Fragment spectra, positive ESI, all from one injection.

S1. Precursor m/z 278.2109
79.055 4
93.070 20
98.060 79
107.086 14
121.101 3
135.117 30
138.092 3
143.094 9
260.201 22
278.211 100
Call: Ion formula C17H28NO2+; adduct and structure open. tR 213 s.
Annotated peaks: 278.211 C17H28NO2+ precursor; 260.201 C17H26NO+; 138.092 C8H12NO+; 135.117 C10H15+; 121.101 C9H13+; 107.086 C8H11+; 98.060 C5H8NO+; 93.070 C7H9+; 79.055 C6H7+

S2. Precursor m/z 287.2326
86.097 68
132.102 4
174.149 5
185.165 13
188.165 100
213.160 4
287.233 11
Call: Ion C15H31N2O3+, likely [M+H]+ of C15H30N2O3; structure open. tR 207 s.
Annotated peaks: 287.233 C15H31N2O3+ precursor; 188.165 C10H22NO2+; 185.165 C10H21N2O+; 174.149 C9H20NO2+; 132.102 C6H14NO2+; 86.097 C5H12N+

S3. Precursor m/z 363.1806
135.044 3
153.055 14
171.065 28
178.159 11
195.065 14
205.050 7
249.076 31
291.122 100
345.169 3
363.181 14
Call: Ion C20H27O6+, likely [M+H]+ of C20H26O6; structure open. tR 215 s.
Annotated peaks: 363.181 C20H27O6+ precursor; 291.122 C16H19O5+; 249.076 C13H13O5+; 205.050 C11H9O4+; 195.065 C10H11O4+; 171.065 C8H11O4+; 153.055 C8H9O3+

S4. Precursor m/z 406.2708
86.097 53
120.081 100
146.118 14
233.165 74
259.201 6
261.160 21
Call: Ion C22H36N3O4+, likely [M+H]+ of C22H35N3O4; structure open. tR 217 s.
Annotated peaks: 261.160 C15H21N2O2+; 259.201 C13H27N2O3+; 233.165 C14H21N2O+; 146.118 C7H16NO2+; 120.081 C8H10N+; 86.097 C5H12N+

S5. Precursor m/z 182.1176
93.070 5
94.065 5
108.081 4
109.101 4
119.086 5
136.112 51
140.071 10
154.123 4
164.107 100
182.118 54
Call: Ion C10H16NO2+, likely [M+H]+ of C10H15NO2; structure open. tR 203 s.
Annotated peaks: 182.118 C10H16NO2+ precursor; 164.107 C10H14NO+; 140.071 C7H10NO2+; 136.112 C9H14N+; 119.086 C9H11+; 109.101 C8H13+; 108.081 C7H10N+; 94.065 C6H8N+; 93.070 C7H9+

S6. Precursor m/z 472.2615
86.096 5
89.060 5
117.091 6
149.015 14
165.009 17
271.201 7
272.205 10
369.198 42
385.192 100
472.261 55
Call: No confident match or formula. tR 200 s.

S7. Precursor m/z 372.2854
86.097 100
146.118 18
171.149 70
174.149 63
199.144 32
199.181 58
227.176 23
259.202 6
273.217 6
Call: Ion C19H38N3O4+, likely [M+H]+ of C19H37N3O4; structure open. Class: Polypeptides. tR 209 s.
Annotated peaks: 273.217 C14H29N2O3+; 259.202 C13H27N2O3+; 227.176 C12H23N2O2+; 199.181 C11H23N2O+; 199.144 C10H19N2O2+; 174.149 C9H20NO2+; 171.149 C9H19N2O+; 146.118 C7H16NO2+; 86.097 C5H12N+

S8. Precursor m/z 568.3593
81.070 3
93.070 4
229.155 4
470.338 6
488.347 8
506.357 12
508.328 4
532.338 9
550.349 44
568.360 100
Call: Ion formula probably C29H50N3O8+. tR 209 s.
Annotated peaks: 568.360 C29H50N3O8+ precursor; 550.349 C29H48N3O7+; 532.338 C29H46N3O6+; 508.328 C28H46NO7+; 488.347 C28H46N3O4+; 470.338 C28H44N3O3+; 229.155 C11H21N2O3+; 93.070 C7H9+; 81.070 C6H9+

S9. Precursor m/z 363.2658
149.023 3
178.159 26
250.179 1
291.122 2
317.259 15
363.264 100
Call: Ion formula C21H35N2O3+; adduct and structure open. tR 222 s.
Annotated peaks: 363.264 C21H35N2O3+ precursor; 317.259 C20H33N2O+; 250.179 C15H24NO2+; 178.159 C12H20N+; 149.023 C8H5O3+

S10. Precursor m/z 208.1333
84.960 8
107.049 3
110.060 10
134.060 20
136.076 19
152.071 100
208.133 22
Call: Ion formula C12H18NO2+; adduct and structure open. tR 215 s.
Annotated peaks: 208.133 C12H18NO2+ precursor; 152.071 C8H10NO2+; 136.076 C8H10NO+; 134.060 C8H8NO+; 110.060 C6H8NO+

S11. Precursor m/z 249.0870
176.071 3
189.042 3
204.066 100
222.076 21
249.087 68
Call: Ion C12H13N2O4+, likely [M+H]+ of C12H12N2O4; structure open. tR 199 s.
Annotated peaks: 249.087 C12H13N2O4+ precursor; 222.076 C11H12NO4+; 204.066 C11H10NO3+

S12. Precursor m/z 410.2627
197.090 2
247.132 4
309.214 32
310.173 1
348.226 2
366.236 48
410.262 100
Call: No confident match or formula. tR 210 s.

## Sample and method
Sample origin: Amycolatopsis
Instrument: Q-Exactive
Preparation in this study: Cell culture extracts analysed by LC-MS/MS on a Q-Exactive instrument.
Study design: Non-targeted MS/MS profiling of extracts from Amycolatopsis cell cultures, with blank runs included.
Material: cell culture extract
Method: Q-Exactive LC-MS/MS
Dataset: Amycolatopsis Extracts
MassIVE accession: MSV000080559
